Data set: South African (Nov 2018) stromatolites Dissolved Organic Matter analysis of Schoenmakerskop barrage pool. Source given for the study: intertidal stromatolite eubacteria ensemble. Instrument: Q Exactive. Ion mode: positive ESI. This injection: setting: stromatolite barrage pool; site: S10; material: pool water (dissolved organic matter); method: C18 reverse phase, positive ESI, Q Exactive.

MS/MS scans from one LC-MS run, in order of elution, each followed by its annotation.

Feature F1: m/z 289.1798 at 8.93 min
Intermediate: 81.070 [C6H9+], 95.086 [C7H11+], 100.076, 107.085 [C8H11+], 109.065 [C7H9O+], 109.101 [C8H13+], 119.085 [C9H11+], 121.101, 133.101 [C10H13+], 135.080 [C9H11O+], 137.096 [C9H13O+], 145.101 [C11H13+], 159.117 [C12H15+], 187.112 [C13H15O+], 213.127 [C15H17O+ loss of C3H8O2], 215.107 [C14H15O2+ loss of C4H10O], 229.159 [C16H21O+ loss of C2H4O2], 271.169 [C18H23O2+ loss of H2O]
Dominant: 173.096 [C12H13O+], 189.127 [C13H17O+], 231.138 [C15H19O2+ loss of C3H6O], 289.180 [C18H25O3+ (precursor)]
-> The ion is C18H25O3+.

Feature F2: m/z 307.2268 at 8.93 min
Intermediate: 81.070 [C6H9+], 93.070 [C7H9+], 95.085 [C7H11+], 105.070 [C8H9+], 107.085 [C8H11+], 109.065 [C7H9O+], 109.101 [C8H13+], 119.085 [C9H11+], 121.065 [C8H9O+], 121.101, 133.101 [C10H13+], 135.080 [C9H11O+], 145.101 [C11H13+], 147.117 [C11H15+], 163.112 [C11H15O+], 165.127, 177.127 [C12H17O+], 229.122, 251.164, 261.221 [C18H29O+ loss of CH2O2], 307.226 [C19H31O3+ (precursor)]
Dominant: 289.216 [C19H29O2+ loss of H2O]
-> Level 3: related to the [M+H]+ ion of 8-[3-oxo-2-[(E)-pent-2-enyl]cyclopenten-1-yl]octanoic acid, CCC=CCC1=C(CCCCCCCC(=O)O)CCC1=O, with +CH2 (+14.0157 Da). Formula C19H30O3, [M+H]+. Probably one more CH2 (methylated form or homolog); the site is not known. The formula is firmer than the structure.

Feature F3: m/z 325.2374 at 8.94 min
Intermediate: 81.070 [C6H9+], 93.070 [C7H9+], 95.085 [C7H11+], 99.080 [C6H11O+], 105.070 [C8H9+], 107.086 [C8H11+], 109.065 [C7H9O+], 109.101 [C8H13+], 119.086 [C9H11+], 121.101, 133.101 [C10H13+], 135.080 [C9H11O+], 145.101 [C11H13+], 147.117 [C11H15+], 163.112 [C11H15O+], 177.127 [C12H17O+], 181.159 [C12H21O+], 251.164 [C15H23O3+ loss of C4H10O], 261.221 [C18H29O+ loss of CH2O2 + H2O]
Dominant: 165.127 [C11H17O+], 289.216 [C19H29O2+ loss of 2 H2O], 307.227 [C19H31O3+ loss of H2O]
-> Ion C19H33O4+, likely [M+H]+ of C19H32O4; structure open.

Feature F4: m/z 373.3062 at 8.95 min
Intermediate: 81.070 [C6H9+], 93.070 [C7H9+], 95.086 [C7H11+], 105.070 [C8H9+], 107.085 [C8H11+], 109.065 [C7H9O+], 109.101 [C8H13+], 119.086 [C9H11+], 121.101, 123.080 [C8H11O+], 133.102 [C10H13+], 135.080 [C9H11O+], 145.101 [C11H13+], 157.101 [C12H13+], 159.117 [C12H15+], 267.112, 270.243 [C16H32NO2+], 355.190, 355.296 [C20H39N2O3+ loss of H2O], 373.306 [C20H41N2O4+ (precursor)]
Dominant: 115.087 [C5H11N2O+], 256.227 [C15H30NO2+]
-> Ion C20H41N2O4+, likely [M+H]+ of C20H40N2O4; structure open.
Structure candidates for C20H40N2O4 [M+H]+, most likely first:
  0.14 CCCCCCCCCCCCC(O)CC(=O)NC(CCCN)C(=O)O (in silico)
  0.86 other

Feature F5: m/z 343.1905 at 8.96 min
Intermediate: 109.065 [C7H9O+], 157.101 [C12H13+], 171.117 [C13H15+], 173.096 [C12H13O+], 227.143 [C16H19O+], 325.143
Dominant: 81.070 [C6H9+], 93.070 [C7H9+], 95.085 [C7H11+], 99.044 [C5H7O2+], 105.070 [C8H9+], 107.085 [C8H11+], 109.101 [C8H13+], 119.085 [C9H11+], 121.065 [C8H9O+], 121.101, 133.101 [C10H13+], 135.080 [C9H11O+], 145.101 [C11H13+], 205.122 [C13H17O2+], 325.180 [C21H25O3+ loss of H2O], 343.190 [C21H27O4+ (precursor)]
-> The ion is C21H27O4+.

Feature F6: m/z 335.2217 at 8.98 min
Intermediate: 93.070 [C7H9+], 105.070 [C8H9+], 145.101 [C11H13+], 147.117 [C11H15+], 159.117 [C12H15+], 161.096 [C11H13O+], 163.112 [C11H15O+], 173.132 [C13H17+], 189.127 [C13H17O+], 201.127 [C14H17O+], 243.138, 261.148 [C16H21O3+ loss of C4H10O]
Dominant: 81.070 [C6H9+], 95.085 [C7H11+], 107.085 [C8H11+], 109.101 [C8H13+], 119.085 [C9H11+], 121.101, 133.101 [C10H13+], 299.200 [C20H27O2+ loss of 2 H2O], 317.210 [C20H29O3+ loss of H2O], 335.221 [C20H31O4+ (precursor)]
-> Level 3: related to the [M+H]+ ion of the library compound, CC1=C(CCC(C)CC(=O)O)C2(C)CCCC(C)(C)C2C(=O)C1, with +O -H2 (+13.9793 Da). Ion C20H31O4+, neutral C20H30O4. The formula is firmer than the structure.

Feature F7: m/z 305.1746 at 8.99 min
Intermediate: 81.070 [C6H9+], 83.086 [C6H11+], 102.063, 107.085 [C8H11+], 119.085 [C9H11+], 145.101 [C11H13+], 157.101 [C12H13+], 170.089, 171.117 [C13H15+], 189.127 [C13H17O+], 215.143 [C15H19O+ loss of C3H6O3], 231.174 [C16H23O+ loss of C2H2O3], 247.133 [C15H19O3+ loss of C3H6O], 273.185, 287.164 [C18H23O3+ loss of H2O]
Dominant: 83.049 [C5H7O+], 84.052, 101.060 [C5H9O2+], 109.065 [C7H9O+], 109.101 [C8H13+], 149.060 [C9H9O2+], 305.175 [C18H25O4+ (precursor)]
-> The ion is C18H25O4+.
Structure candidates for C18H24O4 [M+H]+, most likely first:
  0.07 C=C1CCC(C2CC(=O)OC2=O)C(=O)CCC2C1CC2(C)C
  0.03 CC(C)=CC(=O)C=C(C)CCC12CC(=O)CCC1OC(=O)C2
  0.90 other

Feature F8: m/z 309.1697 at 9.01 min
Intermediate: 83.049 [C5H7O+], 85.065 [C5H9O+], 93.070 [C7H9+], 99.044 [C5H7O2+], 109.101 [C8H13+], 119.085 [C9H11+], 121.101, 123.080 [C8H11O+], 133.101 [C10H13+], 135.080 [C9H11O+], 135.117 [C10H15+], 157.086 [C8H13O3+], 191.107 [C12H15O2+], 231.138 [C15H19O2+ loss of C2H6O3], 277.144 [C16H21O4+ loss of CH4O], 291.195
Dominant: 81.070 [C6H9+], 95.085 [C7H11+], 97.065 [C6H9O+], 107.085 [C8H11+], 129.091 [C7H13O2+], 249.148 [C15H21O3+ loss of C2H4O2]
-> The ion is C17H25O5+.

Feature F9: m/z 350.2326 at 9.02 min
Intermediate: 149.096 [C10H13O+]
Dominant: 95.049 [C6H7O+], 95.085 [C7H11+], 107.085 [C8H11+], 109.101 [C8H13+], 119.085 [C9H11+], 121.101, 133.101 [C10H13+], 135.080 [C9H11O+], 145.101 [C11H13+], 159.117 [C12H15+], 171.117 [C13H15+], 187.148 [C14H19+], 199.112, 269.190 [C19H25O+ loss of CH7NO3], 279.174 [C20H23O+ loss of H9NO3], 287.200 [C19H27O2+ loss of CH5NO2], 297.184 [C20H25O2+ loss of 2 H2O + NH3], 309.131, 315.196 [C20H27O3+ loss of H2O + NH3], 333.169, 333.206 [C20H29O4+ loss of NH3]
-> Ion C20H32NO4+, likely [M+NH4]+ of C20H28O4; structure open.

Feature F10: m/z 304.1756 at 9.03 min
Intermediate: 87.044 [C4H7O2+], 169.086 [C9H13O3+], 183.102 [C10H15O3+], 187.096 [C9H15O4+], 287.149 [C14H23O6+ loss of NH3]
Dominant: 83.049 [C5H7O+], 101.060 [C5H9O2+]
-> The ion is C14H26NO6+.

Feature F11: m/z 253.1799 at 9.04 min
Intermediate: 81.070 [C6H9+], 93.070 [C7H9+], 95.049 [C6H7O+], 107.085 [C8H11+], 109.101 [C8H13+], 119.086 [C9H11+], 121.101, 133.101 [C10H13+], 147.117 [C11H15+], 161.096, 189.164 [C14H21+ loss of CH2O2 + H2O], 191.143 [C13H19O+ loss of C2H6O2], 207.174 [C14H23O+ loss of CH2O2], 235.134
Dominant: 95.086 [C7H11+], 99.080 [C6H11O+], 123.080 [C8H11O+], 137.096 [C9H13O+], 151.112 [C10H15O+], 169.122 [C10H17O2+ loss of C5H8O], 235.169 [C15H23O2+ loss of H2O], 253.180 [C15H25O3+ (precursor)]
-> The ion is C15H25O3+.

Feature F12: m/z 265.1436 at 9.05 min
Intermediate: 93.070 [C7H9+], 95.085 [C7H11+], 99.044 [C5H7O2+], 105.070 [C8H9+], 107.085 [C8H11+], 109.065 [C7H9O+], 119.085 [C9H11+], 121.101, 137.096 [C9H13O+], 145.101 [C11H13+], 147.080 [C10H11O+], 149.096 [C10H13O+], 159.117 [C12H15+], 165.091 [C10H13O2+], 219.138 [C14H19O2+ loss of CH2O2], 229.122 [C15H17O2+ loss of 2 H2O], 247.169, 265.143 [C15H21O4+ (precursor)]
Dominant: 135.080 [C9H11O+], 187.112 [C13H15O+ loss of C2H6O3], 205.122 [C13H17O2+ loss of C2H4O2], 247.133 [C15H19O3+ loss of H2O]
-> The ion is C15H21O4+.

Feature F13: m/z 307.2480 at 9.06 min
Intermediate: 81.070 [C6H9+], 85.065 [C5H9O+], 93.070 [C7H9+], 95.049 [C6H7O+], 105.070 [C8H9+], 109.065 [C7H9O+], 119.086 [C9H11+], 121.101, 133.101 [C10H13+], 145.101 [C11H13+], 147.117 [C11H15+], 159.117 [C12H15+], 247.169, 271.169, 289.216
Dominant: 95.086 [C7H11+], 107.086 [C8H11+], 109.101 [C8H13+], 115.112 [C7H15O+], 117.091 [C6H13O2+], 173.154 [C10H21O2+], 289.180
-> Ion C16H35O5+, likely [M+H]+ of C16H34O5; structure open. Class: Organooxygen compounds.
Structure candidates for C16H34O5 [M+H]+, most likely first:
  0.09 CCCCOCC(C)OCC(C)OCC(C)OCC(C)O
  0.03 2-[2-[2-(2-butoxypropoxy)propoxy]propoxy]propan-1-ol, CCCCOC(C)COC(C)COC(C)COC(C)CO
  0.88 other

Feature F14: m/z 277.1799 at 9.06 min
Intermediate: 81.070 [C6H9+], 93.070 [C7H9+], 95.085 [C7H11+], 99.044 [C5H7O2+], 105.070 [C8H9+], 107.085 [C8H11+], 109.065 [C7H9O+], 109.101 [C8H13+], 119.085 [C9H11+], 121.101, 131.085 [C10H11+], 133.101 [C10H13+], 143.085 [C11H11+], 157.101 [C12H13+], 159.117 [C12H15+], 161.096 [C11H13O+], 201.127 [C14H17O+ loss of C3H8O2], 231.138 [C15H19O2+ loss of C2H6O], 235.169 [C15H23O2+ loss of C2H2O], 259.169 [C17H23O2+ loss of H2O]
Dominant: 171.138 [C10H19O2+], 277.180 [C17H25O3+ (precursor)]
-> The ion is C17H25O3+.

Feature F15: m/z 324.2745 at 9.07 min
Minor: 107.086 [C8H11+], 231.195 [C13H27O3+ loss of C3H11NO2], 307.190
Intermediate: 97.101 [C7H13+], 101.096 [C6H13O+], 175.133 [C9H19O3+], 289.180
Dominant: 115.112 [C7H15O+], 117.091 [C6H13O2+], 173.154 [C10H21O2+], 307.248 [C16H35O5+ loss of NH3]
-> Ion C16H38NO5+, likely [M+NH4]+ of C16H34O5; structure open. Class: Organooxygen compounds.
Structure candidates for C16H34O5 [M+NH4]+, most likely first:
  0.45 CCCCOCC(C)OCC(C)OCC(C)OCC(C)O
  0.16 3-[3-[3-(3-butoxypropoxy)propoxy]propoxy]propan-1-ol, CCCCOCCCOCCCOCCCOCCCO
  0.04 2-[2-[2-(2-butoxypropoxy)propoxy]propoxy]propan-1-ol, CCCCOC(C)COC(C)COC(C)COC(C)CO
  0.35 other

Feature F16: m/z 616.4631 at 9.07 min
Intermediate: 99.080 [C6H11O+], 115.075 [C6H11O2+], 233.175 [C12H25O4+]
Dominant: 117.091 [C6H13O2+], 175.133 [C9H19O3+]
-> [M+NH4]+ of C30H62O11: PPG (10), CC(O)COC(C)COC(C)COC(C)COC(C)COC(C)COC(C)COC(C)COC(C)COC(C)CO, or an isomer much like it. Class: Organooxygen compounds.
Structure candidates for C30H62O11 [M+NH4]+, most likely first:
  0.48 PPG (10), CC(O)COC(C)COC(C)COC(C)COC(C)COC(C)COC(C)COC(C)COC(C)COC(C)CO
  0.10 CC(O)COC(C)COC(C)COC(C)COC(C)COCC(C)OCC(C)OCC(C)OCC(C)OCC(C)O
  0.42 other

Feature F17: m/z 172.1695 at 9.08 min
Minor: 100.076 [C5H10NO+ loss of C5H12], 109.101 [C8H13+ loss of C2H9NO], 116.107 [C6H14NO+ loss of C4H8]
Intermediate: 88.076 [C4H10NO+ loss of C6H12], 102.091 [C5H12NO+ loss of C5H10]
Dominant: 172.170 [C10H22NO+ (precursor)]
-> Ion C10H22NO+, likely [M+H]+ of C10H21NO; structure open.
Structure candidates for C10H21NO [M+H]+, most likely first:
  0.20 Decanamide, CCCCCCCCCC(N)=O
  0.80 other

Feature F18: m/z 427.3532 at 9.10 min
Minor: 88.076 [C4H10NO+], 93.070 [C7H9+], 105.070 [C8H9+], 109.065 [C7H9O+], 112.076 [C6H10NO+], 119.086 [C9H11+], 121.101, 123.080 [C8H11O+], 125.096 [C8H13O+], 133.101 [C10H13+], 145.101 [C11H13+], 157.101 [C12H13+], 159.117 [C12H15+]
Intermediate: 81.070 [C6H9+], 95.086 [C7H11+], 107.086 [C8H11+], 109.101 [C8H13+], 158.081 [C7H12NO3+], 350.269 [C21H36NO3+ loss of C3H11NO], 368.279 [C21H38NO4+ loss of C3H9N]
Dominant: 116.071 [C5H10NO2+], 427.353 [C24H47N2O4+ (precursor)]
-> The ion is C24H47N2O4+.

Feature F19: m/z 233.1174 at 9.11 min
Intermediate: 95.049 [C6H7O+], 105.070 [C8H9+], 119.085 [C9H11+], 123.080 [C8H11O+], 131.085 [C10H11+], 137.060 [C8H9O2+ loss of C6H8O], 139.039 [C7H7O3+ loss of C7H10], 145.101 [C11H13+ loss of C3H4O3], 159.081 [C11H11O+ loss of C3H6O2], 165.054 [C9H9O3+ loss of C5H8], 173.096 [C12H13O+ loss of C2H4O2], 173.132, 175.112 [C12H15O+ loss of C2H2O2], 187.148, 215.142
Dominant: 93.070 [C7H9+], 141.054 [C7H9O3+ loss of C7H8], 159.117 [C12H15+ loss of C2H2O3], 187.112 [C13H15O+ loss of CH2O2], 205.122 [C13H17O2+ loss of CO], 215.107 [C14H15O2+ loss of H2O], 233.117 [C14H17O3+ (precursor)]
-> The ion is C14H17O3+.

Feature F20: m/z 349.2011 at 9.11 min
Dominant: 81.070 [C6H9+], 93.070 [C7H9+], 95.049 [C6H7O+], 95.085 [C7H11+], 105.070 [C8H9+], 107.085 [C8H11+], 109.065 [C7H9O+], 109.101 [C8H13+], 119.085 [C9H11+], 121.101, 123.080 [C8H11O+], 125.096 [C8H13O+], 133.101 [C10H13+], 135.080 [C9H11O+], 145.101 [C11H13+], 149.096 [C10H13O+], 159.117 [C12H15+], 161.096 [C11H13O+], 285.185 [C19H25O2+ loss of CH2O2 + H2O], 313.180 [C20H25O3+ loss of 2 H2O], 331.190 [C20H27O4+ loss of H2O], 349.199 [C20H29O5+ (precursor)]
-> Ion formula probably C20H29O5+.

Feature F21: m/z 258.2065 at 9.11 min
Minor: 93.070 [C7H9+], 198.185 [C12H24NO+ loss of C2H4O2]
Intermediate: 81.070 [C6H9+], 83.086 [C6H11+], 95.085 [C7H11+], 97.101 [C7H13+], 107.085 [C8H11+], 121.101, 163.148 [C12H19+ loss of C2H9NO3], 173.132 [C13H17+ loss of CH11NO3], 180.174 [C12H22N+ loss of C2H6O3], 181.158 [C12H21O+ loss of C2H7NO2], 208.169 [C13H22NO+ loss of CH6O2]
Dominant: 226.180 [C13H24NO2+ loss of CH4O]
-> The ion is C14H28NO3+. Class: Fatty Acyls.

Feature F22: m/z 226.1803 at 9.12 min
Intermediate: 79.054 [C6H7+], 81.070 [C6H9+], 83.086 [C6H11+], 93.070 [C7H9+], 95.086 [C7H11+], 97.065 [C6H9O+], 97.101 [C7H13+], 100.076 [C5H10NO+], 107.086 [C8H11+], 109.101 [C8H13+], 110.096 [C7H12N+], 111.080 [C7H11O+], 121.101, 124.112 [C8H14N+], 138.128 [C9H16N+ loss of C4H8O2], 173.132 [C13H17+ loss of 2 H2O + NH3], 181.159 [C12H21O+ loss of CH3NO], 198.185, 208.169 [C13H22NO+ loss of H2O]
Dominant: 163.148 [C12H19+ loss of CH5NO2], 180.175 [C12H22N+ loss of CH2O2], 226.180 [C13H24NO2+ (precursor)]
-> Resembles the [M+H-H2O]+ spectrum of Brassylic acid (O=C(O)CCCCCCCCCCCC(=O)O, m/z 227.1642); the precursor differs by +HN -O. That gives C13H24NO2+. Reads as O replaced by NH (such as acid to amide). The link is tentative. May be an in-source fragment of F21.

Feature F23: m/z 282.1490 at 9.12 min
Minor: 117.070 [C9H9+], 153.070 [C12H9+], 181.086, 265.180
Intermediate: 91.054 [C7H7+], 96.044 [C5H6NO+], 115.054 [C9H7+], 141.070 [C11H9+], 146.060 [C9H8NO+], 159.068, 165.070 [C13H9+], 166.078 [C13H10+•], 179.085 [C14H11+], 181.101 [C14H13+], 191.085 [C15H11+ loss of C3H9NO2], 205.101 [C16H13+ loss of C2H7NO2], 207.104, 222.095, 235.099
Dominant: 222.128 [C16H16N+ loss of C2H4O2], 226.144, 250.123 [C17H16NO+ loss of CH4O]
-> The ion is C18H20NO2+.

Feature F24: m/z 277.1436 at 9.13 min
Dominant: 81.070 [C6H9+], 93.070 [C7H9+], 95.085 [C7H11+], 105.070 [C8H9+], 107.085 [C8H11+], 109.065 [C7H9O+], 109.101 [C8H13+], 119.085 [C9H11+], 121.101, 133.101 [C10H13+], 145.101 [C11H13+], 147.117 [C11H15+], 157.101 [C12H13+], 159.117 [C12H15+], 161.132 [C12H17+], 173.132 [C13H17+], 201.164, 217.122 [C14H17O2+ loss of C2H4O2], 231.138 [C15H19O2+ loss of CH2O2], 259.133 [C16H19O3+ loss of H2O], 259.205, 277.143 [C16H21O4+ (precursor)]
-> The ion is C16H21O4+.

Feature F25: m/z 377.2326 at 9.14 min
Intermediate: 81.070 [C6H9+], 93.070 [C7H9+], 95.086 [C7H11+], 105.070 [C8H9+], 107.086 [C8H11+], 109.101 [C8H13+], 119.086 [C9H11+], 121.101, 131.085 [C10H11+], 133.101 [C10H13+], 145.101 [C11H13+], 147.117 [C11H15+], 157.101 [C12H13+], 159.117 [C12H15+], 173.133 [C13H17+], 185.132 [C14H17+], 189.163 [C14H21+], 199.148 [C15H19+], 313.216 [C21H29O2+ loss of CH2O2 + H2O], 315.231 [C21H31O2+ loss of CH2O3], 377.232 [C22H33O5+ (precursor)]
Dominant: 187.148 [C14H19+]
-> The ion is C22H33O5+.
